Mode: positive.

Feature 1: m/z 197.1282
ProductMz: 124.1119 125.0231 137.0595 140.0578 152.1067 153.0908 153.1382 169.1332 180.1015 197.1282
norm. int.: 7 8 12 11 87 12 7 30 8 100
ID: Ion formula C10H17N2O2+; adduct and structure open. Confidence 1.00. Elutes at 2.8 min.
Peak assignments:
m/z 197.1282 C10H17N2O2+ precursor
m/z 180.1015 C10H14NO2+ loss of NH3
m/z 169.1332 C9H17N2O+ loss of CO
m/z 153.1382 C9H17N2+ loss of CO2
m/z 153.0908 C9H13O2+ loss of CH4N2
m/z 152.1067 C9H14NO+ loss of CH3NO
m/z 140.0578 C6H8N2O2+•
m/z 137.0595 C8H9O2+ loss of C2H8N2
m/z 124.1119 C8H14N+ loss of C2H3NO2

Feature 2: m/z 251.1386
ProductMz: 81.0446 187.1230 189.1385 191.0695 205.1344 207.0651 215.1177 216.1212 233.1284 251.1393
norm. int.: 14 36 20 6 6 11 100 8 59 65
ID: Ion C13H19N2O3+, likely [M+H]+ of C13H18N2O3; structure open. Confidence 0.82. Elutes at 2.8 min.
Peak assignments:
m/z 251.1393 C13H19N2O3+ precursor
m/z 233.1284 C13H17N2O2+ loss of H2O
m/z 215.1177 C13H15N2O+ loss of 2 H2O
m/z 191.0695 C11H11O3+ loss of C2H8N2
m/z 189.1385 C12H17N2+ loss of CH2O3
m/z 187.1230 C12H15N2+ loss of CH2O2 + H2O
m/z 81.0446 C4H5N2+ loss of C9H14O3

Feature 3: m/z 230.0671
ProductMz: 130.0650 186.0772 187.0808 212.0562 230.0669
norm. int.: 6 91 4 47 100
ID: Tentative composition C10H8N5O2+. Confidence 0.69. Elutes at 3.0 min.
Possible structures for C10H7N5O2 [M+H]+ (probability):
Fusatinic acid, O=C(O)c1ccn(-c2ncnc3nc[nH]c23)c1: 0.38
not listed: 0.62
Peak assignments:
m/z 230.0669 C10H8N5O2+ precursor
m/z 212.0562 C10H6N5O+ loss of H2O
m/z 186.0772 C9H8N5+ loss of CO2

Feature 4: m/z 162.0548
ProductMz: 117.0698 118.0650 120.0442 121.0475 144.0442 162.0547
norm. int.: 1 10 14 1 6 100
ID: Ion formula C9H8NO2+; adduct and structure open. Confidence 1.00. Elutes at 3.1 min.
Peak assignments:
m/z 162.0547 C9H8NO2+ precursor
m/z 144.0442 C9H6NO+ loss of H2O
m/z 120.0442 C7H6NO+ loss of C2H2O
m/z 118.0650 C8H8N+ loss of CO2

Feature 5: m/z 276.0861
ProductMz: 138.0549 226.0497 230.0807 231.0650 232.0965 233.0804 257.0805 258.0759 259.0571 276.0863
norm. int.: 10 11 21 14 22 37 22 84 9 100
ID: Ion formula C14H14NO5+; adduct and structure open. Confidence 0.99. Elutes at 3.2 min.
Peak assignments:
m/z 276.0863 C14H14NO5+ precursor
m/z 258.0759 C14H12NO4+ loss of H2O
m/z 233.0804 C13H13O4+ loss of HNCO
m/z 232.0965 C13H14NO3+ loss of CO2
m/z 231.0650 C13H11O4+ loss of CH3NO
m/z 230.0807 C13H12NO3+ loss of CH2O2
m/z 226.0497 C13H8NO3+ loss of CH6O2
m/z 138.0549 C7H8NO2+ loss of C7H6O3

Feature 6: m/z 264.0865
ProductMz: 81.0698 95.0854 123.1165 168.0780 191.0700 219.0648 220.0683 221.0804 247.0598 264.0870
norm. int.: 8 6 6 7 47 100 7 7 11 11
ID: Tentative composition C13H14NO5+. Confidence 0.76. Elutes at 3.3 min.
Peak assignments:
m/z 264.0870 C13H14NO5+ precursor
m/z 247.0598 C13H11O5+ loss of NH3
m/z 221.0804 C12H13O4+ loss of HNCO
m/z 219.0648 C12H11O4+ loss of CH3NO
m/z 191.0700 C11H11O3+ loss of C2H3NO2
m/z 95.0854 C7H11+ loss of C6H3NO5
m/z 81.0698 C6H9+ loss of C7H5NO5

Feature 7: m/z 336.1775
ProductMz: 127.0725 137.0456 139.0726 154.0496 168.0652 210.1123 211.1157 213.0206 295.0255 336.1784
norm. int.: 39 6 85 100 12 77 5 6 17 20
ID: Ion formula C16H27NNaO5+; adduct and structure open. Another ion of the same compound would help confirm this. Confidence 0.92. Elutes at 3.3 min.
Peak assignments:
m/z 336.1784 C16H27NNaO5+ precursor
m/z 210.1123 C11H16NO3+ loss of C5H11NaO2
m/z 168.0652 C8H10NO3+ loss of C8H17NaO2
m/z 154.0496 C7H8NO3+ loss of C9H19NaO2
m/z 139.0726 C6H12NaO2+ loss of C10H15NO3
m/z 127.0725 C5H12NaO2+

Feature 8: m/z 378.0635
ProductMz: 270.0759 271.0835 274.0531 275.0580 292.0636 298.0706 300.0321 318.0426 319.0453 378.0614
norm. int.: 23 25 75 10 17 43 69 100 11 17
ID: Tentative composition C17H16NO7S+. Confidence 0.56. Elutes at 3.4 min.
Peak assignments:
m/z 378.0614 C17H16NO7S+ precursor
m/z 318.0426 C15H12NO5S+ loss of C2H4O2
m/z 300.0321 C15H10NO4S+ loss of C2H6O3
m/z 298.0706 C16H12NO5+ loss of CH4O2S
m/z 292.0636 C14H14NO4S+ loss of C3H2O3
m/z 274.0531 C14H12NO3S+ loss of C3H4O4
m/z 271.0835 C15H13NO4+•
m/z 270.0759 C15H12NO4+ loss of C2H4O3S

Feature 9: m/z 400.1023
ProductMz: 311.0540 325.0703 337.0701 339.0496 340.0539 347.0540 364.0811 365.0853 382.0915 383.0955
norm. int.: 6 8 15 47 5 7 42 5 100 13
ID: Ion C20H18NO8+, likely [M+H]+ of C20H17NO8; structure open. Confidence 0.95. Elutes at 3.4 min.
Peak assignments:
m/z 382.0915 C20H16NO7+ loss of H2O
m/z 364.0811 C20H14NO6+ loss of 2 H2O
m/z 347.0540 C20H11O6+ loss of 2 H2O + NH3
m/z 339.0496 C18H11O7+ loss of C2H7NO
m/z 337.0701 C19H13O6+ loss of CH5NO2
m/z 325.0703 C18H13O6+ loss of C2H5NO2
m/z 311.0540 C17H11O6+ loss of C3H7NO2

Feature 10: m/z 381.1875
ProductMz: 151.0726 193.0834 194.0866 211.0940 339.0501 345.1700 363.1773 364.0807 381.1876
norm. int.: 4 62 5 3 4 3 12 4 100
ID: Ion formula C18H30NaO7+; adduct and structure open. Confidence 0.92. Elutes at 3.4 min.
Peak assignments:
m/z 381.1876 C18H30NaO7+ precursor
m/z 363.1773 C18H28NaO6+ loss of H2O
m/z 211.0940 C9H16NaO4+ loss of C9H14O3
m/z 193.0834 C9H14NaO3+ loss of C9H16O4
m/z 151.0726 C7H12NaO2+

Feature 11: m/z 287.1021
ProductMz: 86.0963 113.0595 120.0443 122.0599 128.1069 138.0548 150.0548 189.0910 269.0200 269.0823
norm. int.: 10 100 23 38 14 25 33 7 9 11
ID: Ion formula C15H15N2O4+; adduct and structure open. Confidence 0.99. Elutes at 3.7 min.
Peak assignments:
m/z 189.0910 C12H13O2+ loss of C3H2N2O2
m/z 150.0548 C8H8NO2+ loss of C7H7NO2
m/z 138.0548 C7H8NO2+ loss of C8H7NO2
m/z 122.0599 C7H8NO+ loss of C8H7NO3
m/z 120.0443 C7H6NO+ loss of C8H9NO3
m/z 113.0595 C6H9O2+ loss of C9H6N2O2

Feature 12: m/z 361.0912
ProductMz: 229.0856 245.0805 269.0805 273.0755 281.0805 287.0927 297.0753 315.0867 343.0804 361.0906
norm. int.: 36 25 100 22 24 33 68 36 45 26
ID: Ion formula C18H17O8+; adduct and structure open. Confidence 1.00. Elutes at 3.8 min.
Peak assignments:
m/z 361.0906 C18H17O8+ precursor
m/z 343.0804 C18H15O7+ loss of H2O
m/z 315.0867 C17H15O6+ loss of CH2O2
m/z 297.0753 C17H13O5+ loss of CH2O2 + H2O
m/z 281.0805 C17H13O4+ loss of CH4O4
m/z 273.0755 C15H13O5+ loss of C3H4O3
m/z 269.0805 C16H13O4+ loss of C2H4O4
m/z 245.0805 C14H13O4+ loss of C4H4O4
m/z 229.0856 C14H13O3+ loss of C4H4O5

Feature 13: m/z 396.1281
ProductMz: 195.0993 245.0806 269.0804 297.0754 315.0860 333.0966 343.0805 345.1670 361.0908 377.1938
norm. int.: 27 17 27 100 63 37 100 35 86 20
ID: Ion C18H22NO9+, likely [M+NH4]+ of C18H18O9; structure open. Confidence 0.97. Elutes at 3.8 min.
Peak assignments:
m/z 361.0908 C18H17O8+ loss of H2O + NH3
m/z 343.0805 C18H15O7+ loss of 2 H2O + NH3
m/z 333.0966 C17H17O7+ loss of CH5NO2
m/z 315.0860 C17H15O6+ loss of CH7NO3
m/z 297.0754 C17H13O5+ loss of CH9NO4
m/z 269.0804 C16H13O4+ loss of C2H9NO5
m/z 245.0806 C14H13O4+ loss of C4H9NO5

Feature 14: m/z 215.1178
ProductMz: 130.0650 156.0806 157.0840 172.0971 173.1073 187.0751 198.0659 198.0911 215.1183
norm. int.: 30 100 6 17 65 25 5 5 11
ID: Ion C13H15N2O+, likely [M+H]+ of C13H14N2O; structure open. Confidence 0.93. Elutes at 3.9 min.
Peak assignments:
m/z 215.1183 C13H15N2O+ precursor
m/z 198.0911 C13H12NO+ loss of NH3
m/z 173.1073 C11H13N2+ loss of C2H2O
m/z 156.0806 C11H10N+ loss of C2H5NO
m/z 130.0650 C9H8N+ loss of C4H7NO

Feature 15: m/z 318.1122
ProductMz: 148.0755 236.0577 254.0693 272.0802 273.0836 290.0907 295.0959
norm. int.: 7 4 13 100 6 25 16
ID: Not annotated. Elutes at 3.9 min.

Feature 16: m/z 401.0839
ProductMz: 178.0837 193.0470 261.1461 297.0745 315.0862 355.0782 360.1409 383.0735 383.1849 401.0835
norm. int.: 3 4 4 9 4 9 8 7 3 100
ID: Ion formula C18H18NaO9+; adduct and structure open. Confidence 0.92. Elutes at 3.9 min.
Peak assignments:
m/z 401.0835 C18H18NaO9+ precursor
m/z 383.0735 C18H16NaO8+ loss of H2O
m/z 355.0782 C17H16NaO7+ loss of CH2O2
m/z 315.0862 C17H15O6+ loss of CH3NaO3
m/z 297.0745 C17H13O5+ loss of CH5NaO4
m/z 193.0470 C8H10NaO4+

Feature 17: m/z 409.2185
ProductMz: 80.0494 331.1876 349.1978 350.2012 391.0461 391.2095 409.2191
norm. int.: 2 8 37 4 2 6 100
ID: Ion C20H34NaO7+, likely [M+Na]+ of C20H34O7; structure open. Confidence 0.96. Elutes at 4.0 min.
Peak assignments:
m/z 409.2191 C20H34NaO7+ precursor
m/z 391.2095 C20H32NaO6+ loss of H2O
m/z 349.1978 C18H30NaO5+ loss of C2H4O2
m/z 331.1876 C18H28NaO4+ loss of C2H6O3

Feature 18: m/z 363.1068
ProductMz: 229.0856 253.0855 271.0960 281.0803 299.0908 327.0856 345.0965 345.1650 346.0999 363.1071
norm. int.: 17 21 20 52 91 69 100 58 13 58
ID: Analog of Lactucin (C=C1C(=O)OC2C3C(CO)=CC(=O)C3=C(C)CC(O)C12); mass difference +86.0004, +C3H2O3. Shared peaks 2, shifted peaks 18. Ion C18H19O8+, neutral C18H18O8. The scaffold is a hypothesis. Elutes at 4.2 min.
Peak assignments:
m/z 363.1071 C18H19O8+ precursor
m/z 345.0965 C18H17O7+ loss of H2O
m/z 327.0856 C18H15O6+ loss of 2 H2O
m/z 299.0908 C17H15O5+ loss of CH2O2 + H2O
m/z 281.0803 C17H13O4+ loss of CH6O4
m/z 271.0960 C16H15O4+ loss of C2H4O4
m/z 253.0855 C16H13O3+ loss of C2H6O5
m/z 229.0856 C14H13O3+ loss of C4H6O5

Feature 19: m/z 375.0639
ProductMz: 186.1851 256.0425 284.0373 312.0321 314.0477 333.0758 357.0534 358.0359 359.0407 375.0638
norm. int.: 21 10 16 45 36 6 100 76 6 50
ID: Ion C17H15N2O6S+, likely [M+H]+ of C17H14N2O6S; structure open. Confidence 0.98. Elutes at 4.4 min.
Peak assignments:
m/z 375.0638 C17H15N2O6S+ precursor
m/z 357.0534 C17H13N2O5S+ loss of H2O
m/z 314.0477 C16H12NO4S+ loss of CH3NO2
m/z 312.0321 C16H10NO4S+ loss of CH5NO2
m/z 284.0373 C15H10NO3S+ loss of C2H5NO3
m/z 256.0425 C14H10NO2S+ loss of C3H5NO4

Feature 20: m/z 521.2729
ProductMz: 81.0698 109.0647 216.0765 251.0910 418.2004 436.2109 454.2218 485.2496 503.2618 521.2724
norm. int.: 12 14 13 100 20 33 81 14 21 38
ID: Ion formula C28H41O9+; adduct and structure open. Confidence 0.95. Elutes at 4.4 min.
Peak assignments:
m/z 521.2724 C28H41O9+ precursor
m/z 503.2618 C28H39O8+ loss of H2O
m/z 251.0910 C13H15O5+
m/z 109.0647 C7H9O+
m/z 81.0698 C6H9+

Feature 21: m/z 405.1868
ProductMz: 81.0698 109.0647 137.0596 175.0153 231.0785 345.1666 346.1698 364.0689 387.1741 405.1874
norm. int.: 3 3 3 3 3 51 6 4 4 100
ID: Ion C20H30NaO7+, likely [M+Na]+ of C20H30O7; structure open. Confidence 0.93. Elutes at 4.4 min.
Possible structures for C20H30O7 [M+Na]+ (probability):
CC(=O)OCC1(C)C(OC(C)=O)CCC2(C)C(CCC(=O)O)C(=O)CCC12: 0.05
COC1C=C(C)CC(O)C2(O)C(CC2(C)COC(C)=O)C(COC(C)=O)=C1: 0.04
CC(=O)OCC12CCC(C)=CC1OC1C(O)C(OC(C)=O)C2(C)C1(C)CO: 0.04
not listed: 0.87
Peak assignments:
m/z 405.1874 C20H30NaO7+ precursor
m/z 345.1666 C18H26NaO5+ loss of C2H4O2
m/z 137.0596 C8H9O2+
m/z 109.0647 C7H9O+
m/z 81.0698 C6H9+

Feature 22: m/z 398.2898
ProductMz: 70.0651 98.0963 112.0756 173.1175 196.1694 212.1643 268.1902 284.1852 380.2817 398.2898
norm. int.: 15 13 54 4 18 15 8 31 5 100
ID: Ion formula C22H40NO5+; adduct and structure open. Confidence 0.94. Elutes at 4.4 min.
Peak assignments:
m/z 398.2898 C22H40NO5+ precursor
m/z 284.1852 C15H26NO4+ loss of C7H14O
m/z 268.1902 C15H26NO3+ loss of C7H14O2
m/z 212.1643 C12H22NO2+ loss of C10H18O3
m/z 196.1694 C12H22NO+
m/z 173.1175 C9H17O3+
m/z 112.0756 C6H10NO+
m/z 98.0963 C6H12N+
m/z 70.0651 C4H8N+

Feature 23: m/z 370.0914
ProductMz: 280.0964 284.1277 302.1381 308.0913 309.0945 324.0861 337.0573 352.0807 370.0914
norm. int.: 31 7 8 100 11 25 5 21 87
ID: Ion C19H16NO7+, likely [M+H]+ of C19H15NO7; structure open. Confidence 0.97. Elutes at 4.6 min.
Peak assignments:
m/z 370.0914 C19H16NO7+ precursor
m/z 352.0807 C19H14NO6+ loss of H2O
m/z 324.0861 C18H14NO5+ loss of CH2O2
m/z 308.0913 C18H14NO4+ loss of CH2O3
m/z 280.0964 C17H14NO3+ loss of C2H2O4

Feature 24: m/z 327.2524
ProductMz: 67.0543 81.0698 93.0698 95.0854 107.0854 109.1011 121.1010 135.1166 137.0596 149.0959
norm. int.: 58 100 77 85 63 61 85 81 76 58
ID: Ion C19H35O4+, likely [M+H]+ of C19H34O4; structure open. Confidence 0.92. Elutes at 4.7 min.
Peak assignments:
m/z 149.0959 C10H13O+ loss of C9H22O3
m/z 137.0596 C8H9O2+ loss of C11H26O2
m/z 135.1166 C10H15+ loss of C9H20O4
m/z 109.1011 C8H13+
m/z 107.0854 C8H11+
m/z 95.0854 C7H11+
m/z 93.0698 C7H9+
m/z 81.0698 C6H9+
m/z 67.0543 C5H7+

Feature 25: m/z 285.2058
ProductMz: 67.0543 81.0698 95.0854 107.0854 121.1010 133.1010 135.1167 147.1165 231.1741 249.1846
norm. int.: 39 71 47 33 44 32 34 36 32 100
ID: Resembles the [M+H-H2O]+ spectrum of FA 18:2;O3 (m/z 311.2217); the precursor differs by -C2H2. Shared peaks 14, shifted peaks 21. Ion formula C16H29O4+. The scaffold is a hypothesis. Elutes at 4.7 min.
Peak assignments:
m/z 249.1846 C16H25O2+ loss of 2 H2O
m/z 231.1741 C16H23O+ loss of 3 H2O
m/z 147.1165 C11H15+ loss of C5H14O4
m/z 135.1167 C10H15+ loss of C6H14O4
m/z 133.1010 C10H13+ loss of C6H16O4
m/z 107.0854 C8H11+ loss of C8H18O4
m/z 95.0854 C7H11+ loss of C9H18O4
m/z 81.0698 C6H9+
m/z 67.0543 C5H7+

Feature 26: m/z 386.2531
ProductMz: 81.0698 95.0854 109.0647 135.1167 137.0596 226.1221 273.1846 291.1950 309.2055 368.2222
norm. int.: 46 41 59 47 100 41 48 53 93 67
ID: Ion formula C20H36NO6+; adduct and structure open. Confidence 0.98. Elutes at 5.0 min.
Peak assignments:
m/z 309.2055 C18H29O4+ loss of C2H7NO2
m/z 291.1950 C18H27O3+ loss of C2H9NO3
m/z 273.1846 C18H25O2+ loss of C2H11NO4
m/z 137.0596 C8H9O2+
m/z 135.1167 C10H15+
m/z 109.0647 C7H9O+
m/z 95.0854 C7H11+
m/z 81.0698 C6H9+

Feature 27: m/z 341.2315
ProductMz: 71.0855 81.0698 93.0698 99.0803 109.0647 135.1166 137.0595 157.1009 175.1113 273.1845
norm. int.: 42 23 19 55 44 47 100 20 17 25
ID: Ion formula C19H33O5+; adduct and structure open. Confidence 1.00. Elutes at 5.2 min.
Peak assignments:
m/z 273.1845 C18H25O2+ loss of CH8O3
m/z 175.1113 C12H15O+ loss of C7H18O4
m/z 157.1009 C12H13+ loss of C7H20O5
m/z 137.0595 C8H9O2+
m/z 135.1166 C10H15+
m/z 109.0647 C7H9O+
m/z 99.0803 C6H11O+
m/z 93.0698 C7H9+
m/z 81.0698 C6H9+
m/z 71.0855 C5H11+

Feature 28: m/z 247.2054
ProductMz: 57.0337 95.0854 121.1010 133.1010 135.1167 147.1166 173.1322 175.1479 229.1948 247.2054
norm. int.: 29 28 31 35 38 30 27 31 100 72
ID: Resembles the [M+H-H2O]+ spectrum of FA 20:3 (m/z 289.2526); the precursor differs by -C3H6. 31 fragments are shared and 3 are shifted. Ion formula C17H27O+. The link is tentative. Elutes at 5.3 min.
Peak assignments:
m/z 247.2054 C17H27O+ precursor
m/z 229.1948 C17H25+ loss of H2O
m/z 175.1479 C13H19+ loss of C4H8O
m/z 173.1322 C13H17+ loss of C4H10O
m/z 147.1166 C11H15+ loss of C6H12O
m/z 135.1167 C10H15+ loss of C7H12O
m/z 133.1010 C10H13+ loss of C7H14O
m/z 95.0854 C7H11+ loss of C10H16O
m/z 57.0337 C3H5O+ loss of C14H22

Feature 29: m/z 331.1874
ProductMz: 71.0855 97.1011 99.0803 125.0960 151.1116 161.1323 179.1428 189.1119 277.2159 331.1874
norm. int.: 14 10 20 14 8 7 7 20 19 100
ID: Ion C18H28NaO4+, likely [M+Na]+ of C18H28O4; structure open. Confidence 0.90. Elutes at 5.5 min.
Peak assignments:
m/z 331.1874 C18H28NaO4+ precursor
m/z 189.1119 C9H17O4+ loss of C9H11Na
m/z 179.1428 C12H19O+ loss of C6H9NaO3
m/z 161.1323 C12H17+ loss of C6H11NaO4
m/z 151.1116 C10H15O+ loss of C8H13NaO3
m/z 125.0960 C8H13O+
m/z 99.0803 C6H11O+
m/z 97.1011 C7H13+
m/z 71.0855 C5H11+

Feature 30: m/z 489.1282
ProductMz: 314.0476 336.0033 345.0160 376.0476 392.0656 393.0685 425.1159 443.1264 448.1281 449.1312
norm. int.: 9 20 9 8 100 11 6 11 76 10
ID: Ion C23H27ClNaO8+, likely [M+Na]+ of C23H27ClO8; structure open. Another ion of the same compound would help confirm this. Confidence 0.91. Elutes at 5.6 min.
Peak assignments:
m/z 448.1281 C23H25ClO7+•
m/z 392.0656 C19H17ClO7+•
m/z 336.0033 C15H9ClO7+•

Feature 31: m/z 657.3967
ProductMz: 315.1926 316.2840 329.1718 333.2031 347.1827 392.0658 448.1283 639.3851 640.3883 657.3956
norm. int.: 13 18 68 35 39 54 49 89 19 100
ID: Ion C36H58NaO9+, likely [M+Na]+ of C36H58O9; structure open. Confidence 0.95. Elutes at 5.6 min.
Peak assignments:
m/z 657.3956 C36H58NaO9+ precursor
m/z 639.3851 C36H56NaO8+ loss of H2O
m/z 347.1827 C18H28NaO5+
m/z 333.2031 C18H30NaO4+
m/z 329.1718 C18H26NaO4+
m/z 315.1926 C18H28NaO3+

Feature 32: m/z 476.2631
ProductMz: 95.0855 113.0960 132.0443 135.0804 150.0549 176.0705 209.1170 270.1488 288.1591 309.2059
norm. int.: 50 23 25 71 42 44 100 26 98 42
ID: Ion formula C26H38NO7+; adduct and structure open. Confidence 0.94. Elutes at 5.6 min.
Peak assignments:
m/z 309.2059 C18H29O4+ loss of C8H9NO3
m/z 288.1591 C17H22NO3+ loss of C9H16O4
m/z 270.1488 C17H20NO2+
m/z 209.1170 C12H17O3+
m/z 176.0705 C10H10NO2+
m/z 150.0549 C8H8NO2+
m/z 135.0804 C9H11O+
m/z 132.0443 C8H6NO+
m/z 113.0960 C7H13O+
m/z 95.0855 C7H11+

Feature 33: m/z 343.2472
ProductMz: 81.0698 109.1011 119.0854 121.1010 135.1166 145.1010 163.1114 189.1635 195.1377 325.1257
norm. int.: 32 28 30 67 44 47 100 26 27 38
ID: Ion C19H35O5+, likely [M+H]+ of C19H34O5; structure open. Confidence 0.95. Elutes at 5.8 min.
Peak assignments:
m/z 195.1377 C12H19O2+ loss of C7H16O3
m/z 163.1114 C11H15O+ loss of C8H20O4
m/z 145.1010 C11H13+ loss of C8H22O5
m/z 135.1166 C10H15+
m/z 119.0854 C9H11+
m/z 109.1011 C8H13+
m/z 81.0698 C6H9+

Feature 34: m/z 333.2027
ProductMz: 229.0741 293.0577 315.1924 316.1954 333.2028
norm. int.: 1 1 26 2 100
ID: Ion C18H30NaO4+, likely [M+Na]+ of C18H30O4; structure open. Confidence 0.96. Elutes at 5.9 min.
Peak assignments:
m/z 333.2028 C18H30NaO4+ precursor
m/z 315.1924 C18H28NaO3+ loss of H2O

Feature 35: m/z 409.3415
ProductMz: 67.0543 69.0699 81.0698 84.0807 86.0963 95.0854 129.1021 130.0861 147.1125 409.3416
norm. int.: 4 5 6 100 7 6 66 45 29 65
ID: Ion C24H45N2O3+, likely [M+H]+ of C24H44N2O3; structure open. Confidence 0.97. Elutes at 6.0 min.
Peak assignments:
m/z 409.3416 C24H45N2O3+ precursor
m/z 147.1125 C6H15N2O2+
m/z 130.0861 C6H12NO2+
m/z 129.1021 C6H13N2O+
m/z 95.0854 C7H11+
m/z 86.0963 C5H12N+
m/z 84.0807 C5H10N+
m/z 81.0698 C6H9+
m/z 69.0699 C5H9+
m/z 67.0543 C5H7+

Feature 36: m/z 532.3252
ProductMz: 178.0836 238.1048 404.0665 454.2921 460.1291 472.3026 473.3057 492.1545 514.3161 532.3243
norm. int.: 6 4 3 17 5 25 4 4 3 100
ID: Ion C28H47NNaO7+, likely [M+Na]+ of C28H47NO7; structure open. Confidence 0.94. Elutes at 6.1 min.
Peak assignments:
m/z 532.3243 C28H47NNaO7+ precursor
m/z 472.3026 C26H43NNaO5+ loss of C2H4O2
m/z 454.2921 C26H41NNaO4+ loss of C2H6O3
m/z 238.1048 C10H17NNaO4+
m/z 178.0836 C8H13NNaO2+

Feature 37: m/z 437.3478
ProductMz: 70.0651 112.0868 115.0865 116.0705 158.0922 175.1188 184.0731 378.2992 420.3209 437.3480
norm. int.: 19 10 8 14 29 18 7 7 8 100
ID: Ion C24H45N4O3+, likely [M+H]+ of C24H44N4O3; structure open. Class: Carboxylic acids and derivatives. Confidence 0.98. Elutes at 6.1 min.
Peak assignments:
m/z 437.3480 C24H45N4O3+ precursor
m/z 420.3209 C24H42N3O3+ loss of NH3
m/z 378.2992 C23H40NO3+ loss of CH5N3
m/z 175.1188 C6H15N4O2+
m/z 158.0922 C6H12N3O2+
m/z 116.0705 C5H10NO2+
m/z 115.0865 C5H11N2O+
m/z 112.0868 C5H10N3+
m/z 70.0651 C4H8N+

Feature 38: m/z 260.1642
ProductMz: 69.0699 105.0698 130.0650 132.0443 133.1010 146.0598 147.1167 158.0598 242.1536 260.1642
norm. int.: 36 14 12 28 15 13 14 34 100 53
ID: Ion formula C16H22NO2+; adduct and structure open. Confidence 1.00. Elutes at 6.1 min.
Peak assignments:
m/z 260.1642 C16H22NO2+ precursor
m/z 242.1536 C16H20NO+ loss of H2O
m/z 158.0598 C10H8NO+ loss of C6H14O
m/z 147.1167 C11H15+ loss of C5H7NO2
m/z 146.0598 C9H8NO+ loss of C7H14O
m/z 133.1010 C10H13+ loss of C6H9NO2
m/z 132.0443 C8H6NO+ loss of C8H16O
m/z 130.0650 C9H8N+ loss of C7H14O2
m/z 105.0698 C8H9+ loss of C8H13NO2
m/z 69.0699 C5H9+ loss of C11H13NO2

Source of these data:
Sample origin: Alternaria
Mass spectrometer: Q Exactive
Study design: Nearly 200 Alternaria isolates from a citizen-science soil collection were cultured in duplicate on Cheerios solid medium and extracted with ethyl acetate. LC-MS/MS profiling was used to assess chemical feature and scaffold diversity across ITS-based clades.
Time: 3 weeks
Material: fungal culture extract
Method: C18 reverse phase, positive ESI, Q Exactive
Extract: ethyl acetate
Project: Chemical and Genetic Fungal Diversity
MassIVE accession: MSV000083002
